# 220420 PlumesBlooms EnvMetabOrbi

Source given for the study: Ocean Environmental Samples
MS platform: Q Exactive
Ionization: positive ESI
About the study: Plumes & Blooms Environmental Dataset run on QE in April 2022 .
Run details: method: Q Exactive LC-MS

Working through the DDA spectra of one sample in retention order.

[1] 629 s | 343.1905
+, up to 15%: [311.1646 [C20H23O3+ (loss of CH4O)]	107.0491 [C7H7O+]	255.1381 [C17H19O2+ (loss of C4H8O2)]	215.1067 [C14H15O2+]	189.0910 [C12H13O2+]	91.0543 [C7H7+]	93.0699 [C7H9+]	201.0911 [C13H13O2+]	147.0806 [C10H11O+]	119.0857 [C9H11+]	171.0805 [C12H11O+]	121.0648 [C8H9O+]	105.0699 [C8H9+]	159.0805 [C11H11O+]]
++, 15 to 50%: [227.1068 [C15H15O2+]	135.0804 [C9H11O+]	163.0754 [C10H11O2+]	343.1907 [C21H27O4+ precursor]	109.0648 [C7H9O+]	81.0701 [C6H9+]	161.0962 [C11H13O+]]
+++, over 50%: [149.0598 [C9H9O2+]]
Interpretation: Ion formula C21H27O4+; adduct and structure open. Confidence 1.00.

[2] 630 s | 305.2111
+, up to 15%: [105.0700 [C8H9+]	123.0805 [C8H11O+]	177.1275 [C12H17O+]	305.2101 [C19H29O3+ precursor]]
++, 15 to 50%: [161.0962 [C11H13O+]	93.0700 [C7H9+]	175.1119 [C12H15O+]	273.1851 [C18H25O2+ (loss of CH4O)]	81.0701 [C6H9+]	133.1012 [C10H13+]	149.0962 [C10H13O+]	95.0856 [C7H11+]	85.1013 [C6H13+]	91.0543 [C7H7+]	119.0856 [C9H11+]	151.0966	109.0649 [C7H9O+]	107.0492 [C7H7O+]	79.0545 [C6H7+]	131.0855 [C10H11+]]
+++, over 50%: [97.0649 [C6H9O+]	89.0598]
Interpretation: Ion formula C19H29O3+; adduct and structure open. Confidence 1.00.

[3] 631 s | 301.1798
+, up to 15%: [241.1590 [C17H21O+ (loss of C2H4O2)]	223.1481 [C17H19+ (loss of C2H6O3)]	171.1170 [C13H15+]	226.1354	157.1010 [C12H13+]	183.1168 [C14H15+]	251.1431 [C18H19O+ (loss of CH6O2)]	93.0700 [C7H9+]	208.1247	236.1195	195.1170 [C15H15+]	209.1328 [C16H17+ (loss of C3H8O3)]	109.1011 [C8H13+]	145.1015 [C11H13+]	81.0701 [C6H9+]	121.1010 [C9H13+]	283.2054	133.1013 [C10H13+]	119.0854 [C9H11+]]
++, 15 to 50%: [301.1799 [C19H25O3+ precursor]	199.1480 [C15H19+]]
+++, over 50%: [269.1537 [C18H21O2+ (loss of CH4O)]]
Interpretation: Ion formula C19H25O3+; adduct and structure open. Confidence 1.00.

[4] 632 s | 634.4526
+, up to 15%: [147.0808 [C10H11O+]	165.0910 [C10H13O2+]	163.1121 [C11H15O+]	617.4272 [C33H61O10+ (loss of NH3)]	135.0806 [C9H11O+]	209.1171 [C12H17O3+]	175.1120	634.4447	121.1011	335.2584 [C21H35O3+]	93.0699 [C7H9+]	267.1956	161.0960]
++, 15 to 50%: [291.2321 [C19H31O2+]	121.0648 [C8H9O+]	87.0441 [C4H7O2+]	247.2060 [C17H27O+]	85.1013 [C6H13+]	177.1124 [C8H17O4+]	149.0960 [C10H13O+]]
+++, over 50%: [89.0598 [C4H9O2+]	133.0861 [C6H13O3+]]
Interpretation: Level 3: C33H60O10 | [M+NH4]+ | Nonoxynol-9 or isomer | CCCCCCCCCc1ccc(OCCOCCOCCOCCOCCOCCOCCOCCOCCO)cc1

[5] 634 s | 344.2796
+, up to 15%: [229.1798 [C13H25O3+]	95.0856 [C7H11+]	271.2271 [C16H31O3+ (loss of C3H7NO)]	81.0700 [C6H9+]	121.1012 [C9H13+]	263.2003 [C17H27O2+ (loss of C2H11NO2)]	109.1013 [C8H13+]	133.1011 [C10H13+]	93.0699 [C7H9+]	135.1167 [C10H15+]	179.1431 [C12H19O+]	147.1167 [C11H15+]	161.1325 [C12H17+]	182.0895	309.2419 [C19H33O3+ (loss of H2O + NH3)]	107.0856 [C8H11+]	327.2540 [C19H35O4+ (loss of NH3)]]
++, 15 to 50%: [197.1536 [C12H21O2+]	215.1642 [C12H23O3+]]
+++, over 50%: [99.0805 [C6H11O+]	295.2269 [C18H31O3+ (loss of CH7NO)]	277.2163 [C18H29O2+ (loss of CH9NO2)]]
Interpretation: Ion formula C19H38NO4+; adduct and structure open. Confidence 0.99.

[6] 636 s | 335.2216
+, up to 15%: [173.1323 [C13H17+]	107.0855 [C8H11+]	149.0961 [C10H13O+]	133.1014 [C10H13+]	93.0699 [C7H9+]	121.1013 [C9H13+]	81.0701 [C6H9+]	109.1012 [C8H13+]	317.2489	85.0649 [C5H9O+]	119.0855 [C9H11+]	135.0804 [C9H11O+]	147.1167 [C11H15+]	261.1850 [C17H25O2+ (loss of C3H6O2)]	159.1172 [C12H15+]	191.1429 [C13H19O+]	105.0699 [C8H9+]]
++, 15 to 50%: [335.2199 [C20H31O4+ precursor]	303.1961 [C19H27O3+ (loss of CH4O)]	247.1696 [C16H23O2+ (loss of C4H8O2)]	95.0859 [C7H11+]]
+++, over 50%: [219.1380 [C14H19O2+]]
Interpretation: C20H31O4+; most likely C20H30O4 as [M+H]+. No structure assigned. Confidence 0.82.

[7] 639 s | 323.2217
+, up to 15%: [107.0856 [C8H11+]	245.1901 [C17H25O+ (loss of C2H6O3)]	125.0962 [C8H13O+]	171.1020 [C9H15O3+]	109.1012 [C8H13+]	99.0806 [C6H11O+]	135.0805 [C9H11O+]	93.0700 [C7H9+]	81.0701	79.0544	151.1119	263.2016	153.0911	97.1012	177.1277	203.1277	273.1850	179.1068	95.0856]
++, 15 to 50%: [291.1957 [C18H27O3+ (loss of CH4O)]	165.0911 [C10H13O2+]]
+++, over 50%: [193.1225 [C12H17O2+]]
Interpretation: C19H31O4+; most likely C19H30O4 as [M+H]+. No structure assigned. Confidence 0.96.

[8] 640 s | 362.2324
+, up to 15%: [91.0543 [C7H7+]	133.1012 [C10H13+]	123.1167 [C9H15+]	107.0493 [C7H7O+]	131.0857 [C10H11+]	149.0963 [C10H13O+]	119.0858 [C9H11+]	295.1702 [C20H23O2+ (loss of CH9NO2)]	107.0854 [C8H11+]	95.0856 [C7H11+]	109.1013 [C8H13+]	173.0807 [C8H13O4+]	105.0699 [C8H9+]	345.2059 [C21H29O4+ (loss of NH3)]]
++, 15 to 50%: [229.1228 [C15H17O2+]	121.1012 [C9H13+]	313.1807 [C20H25O3+ (loss of CH7NO)]	93.0700 [C7H9+]	79.0544 [C6H7+]	135.0805 [C9H11O+]	81.0702 [C6H9+]]
+++, over 50%: [151.1118 [C10H15O+]]
Interpretation: C21H32NO4+; most likely C21H28O4 as [M+NH4]+. No structure assigned. Confidence 0.83.

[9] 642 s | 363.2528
+, up to 15%: [145.1009 [C11H13+]	119.0855 [C9H11+]	135.0804 [C9H11O+]	163.0753 [C10H11O2+]	149.1326 [C11H17+]	161.0959 [C11H13O+]	121.1011 [C9H13+]	143.0852 [C11H11+]]
++, 15 to 50%: [133.0860	133.1011 [C10H13+]	345.2427 [C22H33O3+ (loss of H2O)]	93.0700 [C7H9+]	107.0856 [C8H11+]	289.2160 [C19H29O2+ (loss of C3H6O2)]	81.0701 [C6H9+]	151.0755 [C9H11O2+]	95.0855 [C7H11+]	105.0699 [C8H9+]	131.0855 [C10H11+]	79.0543 [C6H7+]]
+++, over 50%: [89.0598	195.1226]
Interpretation: C22H35O4+; most likely C22H34O4 as [M+H]+. No structure assigned. Confidence 0.93.

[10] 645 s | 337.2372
+, up to 15%: [89.0598	137.0962 [C9H13O+]	163.1118 [C11H15O+]	152.0999	95.0855 [C7H11+]	81.0701 [C6H9+]	177.1275 [C12H17O+]	135.0804 [C9H11O+]	109.0649 [C7H9O+]	93.0702 [C7H9+]	109.1012 [C8H13+]	121.1016 [C9H13+]	273.1848 [C18H25O2+ (loss of C2H8O2)]	107.0855 [C8H11+]	119.0853 [C9H11+]	337.2349 [C20H33O4+ precursor]	181.1223	175.1120	151.1112]
++, 15 to 50%: [149.0963 [C10H13O+]	151.0965 [C6H15O4+]]
+++, over 50%: [305.2113 [C19H29O3+ (loss of CH4O)]]
Interpretation: C20H33O4+; most likely C20H32O4 as [M+H]+. No structure assigned. Confidence 0.95.

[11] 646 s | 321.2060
+, up to 15%: [89.0599	109.1011 [C8H13+]	321.2083 [C19H29O4+ precursor]	191.1062 [C12H15O2+]	93.0701 [C7H9+]	95.0493 [C6H7O+]	289.2148	261.1859 [C17H25O2+ (loss of C2H4O2)]	171.1014 [C9H15O3+]	137.0963 [C9H13O+]	175.1120 [C12H15O+]	81.0700 [C6H9+]]
++, 15 to 50%: [203.1276 [C10H19O4+]	125.0962 [C8H13O+]	107.0855 [C8H11+]	97.1013 [C7H13+]	135.0806 [C9H11O+]	79.0545 [C6H7+]	153.0910 [C9H13O2+]]
+++, over 50%: [289.1805 [C18H25O3+ (loss of CH4O)]	163.0754 [C10H11O2+]	233.1539 [C15H21O2+ (loss of C4H8O2)]]
Interpretation: C19H29O4+; most likely C19H28O4 as [M+H]+. No structure assigned. Confidence 0.97.

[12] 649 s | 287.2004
+, up to 15%: [181.1225 [C11H17O2+]	135.1169 [C10H15+]	95.0856 [C7H11+]	135.0804 [C9H11O+]	163.1120 [C11H15O+]	107.0855 [C8H11+]	145.1013 [C11H13+]	157.1013 [C12H13+]	95.0492 [C6H7O+]	205.1589 [C14H21O+ (loss of C5H6O)]	121.1011 [C9H13+]	173.1324 [C13H17+]	119.0858 [C9H11+]	93.0698 [C7H9+]	217.1227 [C14H17O2+ (loss of C5H10)]	269.1898 [C19H25O+ (loss of H2O)]	171.1169 [C13H15+]	149.0961 [C10H13O+]	109.0650 [C7H9O+]]
++, 15 to 50%: [191.1430 [C13H19O+ (loss of C6H8O)]	123.0805 [C8H11O+]]
+++, over 50%: [287.2008 [C19H27O2+ precursor]]
Interpretation: Ion formula C19H27O2+; adduct and structure open. Confidence 1.00.

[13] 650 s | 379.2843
+, up to 15%: [121.1011 [C9H13+]	181.1224 [C11H17O2+]	379.2827 [C23H39O4+ precursor]	163.1120 [C11H15O+]	95.0856 [C7H11+]	107.0855 [C8H11+]	153.1281 [C10H17O+]	93.0700 [C7H9+]	109.1012 [C8H13+]	81.0701 [C6H9+]	175.1481 [C13H19+]	119.0855 [C9H11+]	228.2042	151.1117	135.0805	109.0648	133.1012	165.0910	329.2471	115.0751]
++, 15 to 50%: [149.0961 [C10H13O+]]
+++, over 50%: [347.2582 [C22H35O3+ (loss of CH4O)]]
Interpretation: Ion formula C23H39O4+; adduct and structure open. Confidence 0.99.

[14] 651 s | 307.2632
++, 15 to 50%: [97.1013 [C7H13+]	289.2520 [C20H33O+ (loss of H2O)]	149.1326 [C11H17+]	107.0856 [C8H11+]	121.1010 [C9H13+]	261.2576 [C19H33+ (loss of CH2O2)]	207.2111 [C15H27+]	137.1323 [C10H17+]	93.0697 [C7H9+]	163.1118 [C11H15O+]	163.1481 [C12H19+]	307.2630 [C20H35O2+ precursor]	151.1481 [C11H19+]	111.1167 [C8H15+]	145.1012 [C11H13+]	177.1639 [C13H21+]]
+++, over 50%: [95.0856 [C7H11+]	81.0701 [C6H9+]	109.1012 [C8H13+]	123.1169 [C9H15+]	83.0857 [C6H11+]	135.1167 [C10H15+]]
Interpretation: C20H35O2+; most likely C20H34O2 as [M+H]+. No structure assigned. Confidence 0.79.

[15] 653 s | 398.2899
+, up to 15%: [149.0961 [C10H13O+]	177.0909 [C11H13O2+]	85.1013 [C6H13+]	121.0649 [C8H9O+]	165.0910 [C10H13O2+]	135.0806 [C9H11O+]	133.0647 [C9H9O+]	336.2981	135.1169	95.0854	163.0748	149.0597	231.1592	233.1537	353.3250	175.1120	137.0959]
++, 15 to 50%: [349.2375 [C21H33O4+ (loss of CH7NO)]	255.1229 [C13H19O5+]	317.2115 [C20H29O3+ (loss of C2H11NO2)]]
+++, over 50%: [117.0547 [C5H9O3+]	261.1851]
Interpretation: C22H40NO5+; most likely C22H36O5 as [M+NH4]+. No structure assigned. Confidence 0.94.

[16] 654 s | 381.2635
+, up to 15%: [149.0960 [C10H13O+]	109.1013 [C8H13+]	135.0806 [C9H11O+]	81.0701 [C6H9+]	289.2162 [C19H29O2+ (loss of C3H8O3)]	163.1120 [C11H15O+]	95.0855 [C7H11+]	79.0545 [C6H7+]]
++, 15 to 50%: [261.1851 [C17H25O2+]	163.0754 [C10H11O2+]	135.1168 [C10H15+]	231.1591 [C12H23O4+]	191.1069 [C12H15O2+]	349.2375 [C21H33O4+ (loss of CH4O)]	125.0962 [C8H13O+]	107.0855 [C8H11+]	153.1275 [C10H17O+]	203.1274 [C10H19O4+]	175.1122 [C12H15O+]	97.1013 [C7H13+]	93.0700 [C7H9+]]
+++, over 50%: [317.2113 [C20H29O3+ (loss of C2H8O2)]]
Interpretation: Ion formula C22H37O5+; adduct and structure open. Confidence 0.91.

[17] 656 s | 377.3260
+, up to 15%: [107.0703 [C4H11O3+]	151.0963 [C6H15O4+]	177.1120	95.0854 [C7H11+]	93.0696	91.8914	81.0696	82.0820]
+++, over 50%: [89.0597	195.1227 [C8H19O5+]	133.0859]
Interpretation: C21H45O5+; most likely C21H44O5 as [M+H]+. No structure assigned. Confidence 0.97.
Possible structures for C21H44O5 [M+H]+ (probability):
- 2-[2-[2-(2-tridecoxyethoxy)ethoxy]ethoxy]ethanol, CCCCCCCCCCCCCOCCOCCOCCOCCO 0.46
- 2-[2-[2-[2-(11-methyldodecoxy)ethoxy]ethoxy]ethoxy]ethanol, CC(C)CCCCCCCCCCOCCOCCOCCOCCO 0.03
- other 0.51

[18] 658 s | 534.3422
+, up to 15%: [181.0498 [C9H9O4+]	153.0548 [C8H9O3+]	219.1012	191.1058]
++, 15 to 50%: [517.3160 [C30H45O7+ (loss of NH3)]	293.1749 [C17H25O4+]	461.2537 [C26H37O7+ (loss of C4H11N)]]
+++, over 50%: [237.1123 [C13H17O4+]	209.1174 [C12H17O3+]]
Interpretation: C30H48NO7+; most likely C30H44O7 as [M+NH4]+. No structure assigned. Confidence 0.93.

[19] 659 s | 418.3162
+, up to 15%: [97.0651 [C6H9O+]	107.0854 [C8H11+]	191.1800 [C14H23+]	209.1895 [C14H25O+]	121.1014 [C9H13+]	392.4606]
++, 15 to 50%: [129.0545 [C6H9O3+]	101.0598 [C5H9O2+]	83.0493 [C5H7O+]]
+++, over 50%: [111.0441 [C6H7O2+]	161.0810 [C7H13O4+]	143.0704 [C7H11O3+]	115.0753 [C6H11O2+]]
Interpretation: C22H44NO6+; most likely C22H40O6 as [M+NH4]+. No structure assigned. Confidence 0.99.

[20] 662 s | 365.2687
+, up to 15%: [163.1119 [C11H15O+]	121.1012 [C9H13+]	181.1224 [C11H17O2+]	93.0700 [C7H9+]	177.1277 [C12H17O+]	81.0701 [C6H9+]	107.0856 [C8H11+]	151.1120 [C10H15O+]	147.1166 [C11H15+]	301.2162 [C20H29O2+ (loss of C2H8O2)]	153.1276 [C10H17O+]	135.0806 [C9H11O+]	109.0651	117.0545	95.0855	119.0857	137.0960	135.1173	165.0912	165.1276]
++, 15 to 50%: [149.0962 [C10H13O+]]
+++, over 50%: [333.2427 [C21H33O3+ (loss of CH4O)]]
Interpretation: Ion formula C22H37O4+; adduct and structure open. Confidence 1.00.
